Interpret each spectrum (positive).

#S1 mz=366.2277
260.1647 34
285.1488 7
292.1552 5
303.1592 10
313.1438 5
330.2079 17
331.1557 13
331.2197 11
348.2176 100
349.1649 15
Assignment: The ion is C20H32NO5+. Retention time: 7.3 min.
Peaks:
348.2176 = C20H30NO4+ loss of H2O
330.2079 = C20H28NO3+ loss of 2 H2O
303.1592 = C18H23O4+ loss of C2H9NO
292.1552 = C16H22NO4+ loss of C4H10O
285.1488 = C18H21O3+ loss of C2H11NO2
260.1647 = C16H22NO2+

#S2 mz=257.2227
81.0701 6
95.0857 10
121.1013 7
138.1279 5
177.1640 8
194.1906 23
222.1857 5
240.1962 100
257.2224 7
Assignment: Likely formula C14H28N2O2 ([M+H]+, ion C14H29N2O2+). Class: Fatty Acyls. Retention time: 7.0 min.
Peaks:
257.2224 = precursor
240.1962 = C14H26NO2+ loss of NH3
222.1857 = C14H24NO+ loss of H2O + NH3
194.1906 = C13H24N+ loss of CH5NO2
177.1640 = C13H21+ loss of CH8N2O2
138.1279 = C9H16N+
121.1013 = C9H13+
95.0857 = C7H11+
81.0701 = C6H9+
Structure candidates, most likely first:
tetradecanediamide, NC(=O)CCCCCCCCCCCCC(N)=O as [M+H]+, p=0.44
13-cyanotridecanoic acid, N#CCCCCCCCCCCCCC(=O)O as [M+NH4]+, p=0.07
something else, p=0.49

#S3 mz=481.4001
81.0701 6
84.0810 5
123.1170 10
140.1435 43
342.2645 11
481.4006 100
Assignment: Formula C28H52N2O4, ion [M+H]+. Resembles Bis(2,2,6,6-tetramethyl-4-piperidyl)sebacate (CC1(C)CC(OC(=O)CCCCCCCCC(=O)OC2CC(C)(C)NC(C)(C)C2)CC(C)(C)N1) but not peak for peak; possibly an isomer. Class: Fatty Acyls. Retention time: 6.0 min.
Peaks:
481.4006 = precursor
342.2645 = C19H36NO4+
140.1435 = C9H18N+
123.1170 = C9H15+
84.0810 = C5H10N+
81.0701 = C6H9+

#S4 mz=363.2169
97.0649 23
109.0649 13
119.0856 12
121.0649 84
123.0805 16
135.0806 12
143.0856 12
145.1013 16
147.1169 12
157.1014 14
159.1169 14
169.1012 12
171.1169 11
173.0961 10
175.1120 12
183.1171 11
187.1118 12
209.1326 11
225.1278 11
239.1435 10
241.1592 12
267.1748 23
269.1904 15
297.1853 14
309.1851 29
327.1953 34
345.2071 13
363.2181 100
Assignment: Putatively Hydrocortisone (C21H30O5, [M+H]+): CC12CCC(=O)C=C1CCC1C2C(O)CC2(C)C1CCC2(O)C(=O)CO. Retention time: 6.5 min.
Peaks:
363.2181 = precursor
345.2071 = C21H29O4+ loss of H2O
327.1953 = C21H27O3+ loss of 2 H2O
309.1851 = C21H25O2+ loss of 3 H2O
297.1853 = C20H25O2+ loss of CH6O3
269.1904 = C19H25O+ loss of C2H6O4
267.1748 = C19H23O+ loss of C2H8O4
241.1592 = C17H21O+
187.1118 = C13H15O+
183.1171 = C14H15+
175.1120 = C12H15O+
173.0961 = C12H13O+
171.1169 = C13H15+
169.1012 = C13H13+
159.1169 = C12H15+
157.1014 = C12H13+
147.1169 = C11H15+
145.1013 = C11H13+
143.0856 = C11H11+
135.0806 = C9H11O+
123.0805 = C8H11O+
121.0649 = C8H9O+
119.0856 = C9H11+
109.0649 = C7H9O+
97.0649 = C6H9O+

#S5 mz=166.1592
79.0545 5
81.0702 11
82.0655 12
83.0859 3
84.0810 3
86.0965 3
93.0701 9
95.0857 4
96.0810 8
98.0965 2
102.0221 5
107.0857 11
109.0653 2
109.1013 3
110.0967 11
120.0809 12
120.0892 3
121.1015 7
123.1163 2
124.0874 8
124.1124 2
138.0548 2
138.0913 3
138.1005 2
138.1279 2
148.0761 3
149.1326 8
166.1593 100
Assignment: The ion is C11H20N+. May be an in-source fragment. Retention time: 6.6 min.
Peaks:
166.1593 = precursor
149.1326 = C11H17+ loss of NH3
138.1279 = C9H16N+ loss of C2H4
124.1124 = C8H14N+ loss of C3H6
123.1163 = C9H15+ loss of C2H5N
121.1015 = C9H13+ loss of C2H7N
110.0967 = C7H12N+ loss of C4H8
109.1013 = C8H13+ loss of C3H7N
107.0857 = C8H11+ loss of C3H9N
98.0965 = C6H12N+ loss of C5H8
96.0810 = C6H10N+ loss of C5H10
95.0857 = C7H11+ loss of C4H9N
93.0701 = C7H9+ loss of C4H11N
86.0965 = C5H12N+ loss of C6H8
84.0810 = C5H10N+ loss of C6H10
83.0859 = C6H11+ loss of C5H9N
82.0655 = C5H8N+ loss of C6H12
81.0702 = C6H9+ loss of C5H11N
79.0545 = C6H7+ loss of C5H13N

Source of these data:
Source given for the study: environmental samples
Acquired on: Q Exactive
Preparation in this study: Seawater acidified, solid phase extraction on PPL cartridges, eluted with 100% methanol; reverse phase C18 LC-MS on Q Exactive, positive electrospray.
Extract: solid phase extraction (PPL), methanol
Method: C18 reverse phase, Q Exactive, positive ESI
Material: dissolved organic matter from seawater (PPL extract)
Dataset: Lab ETNP 2017 and 2018
